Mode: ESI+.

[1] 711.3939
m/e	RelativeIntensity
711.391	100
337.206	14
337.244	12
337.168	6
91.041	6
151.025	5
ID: C40H49F2N8O2+ fits the precursor and fragments; [M+H]+ of C40H48F2N8O2. Structure not assigned. RT 5.5 min.
Peak formulas, by exact mass: 151.025 C5H3N4O2+; 337.206 C22H26FN2+; 337.244 C20H31F2N2+; 711.391 precursor

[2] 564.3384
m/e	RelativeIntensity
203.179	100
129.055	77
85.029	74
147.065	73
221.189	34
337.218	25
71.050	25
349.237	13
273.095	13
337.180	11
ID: Ion C27H50NO11+, likely [M+NH4]+ of C27H46O11; structure open. Estimated probability 0.91. RT 5.5 min.
Peak formulas, by exact mass: 71.050 C4H7O+; 85.029 C4H5O2+; 129.055 C6H9O3+; 147.065 C6H11O4+; 203.179 C15H23+; 221.189 C15H25O+; 273.095 C12H17O7+

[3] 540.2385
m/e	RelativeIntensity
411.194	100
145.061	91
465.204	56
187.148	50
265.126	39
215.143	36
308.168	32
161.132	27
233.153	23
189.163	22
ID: [M+H]+ of C25H37N3O8S. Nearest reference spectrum Inunolide-Glutathione, CC1=CCC2C(CC(C)=CCC1)OC(=O)C2CSCC(NC(=O)CCC(N)C(=O)O)C(=O)NCC(=O)O; the fit is partial, so an isomer is as likely. RT 5.5 min.
Peak formulas, by exact mass: 145.061 C5H9N2O3+; 161.132 C12H17+; 187.148 C14H19+; 189.163 C14H21+; 215.143 C15H19O+; 265.126 C15H21O2S+; 411.194 C20H31N2O5S+; 465.204 C23H33N2O6S+

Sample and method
Organism: Laurus nobilis
Acquired on: Orbitrap Fusion
Study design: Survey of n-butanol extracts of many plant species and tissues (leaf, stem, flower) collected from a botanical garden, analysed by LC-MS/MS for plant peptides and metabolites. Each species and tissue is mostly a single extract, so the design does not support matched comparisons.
Setting: botanical garden, adult live plants
Material: stem
Dataset: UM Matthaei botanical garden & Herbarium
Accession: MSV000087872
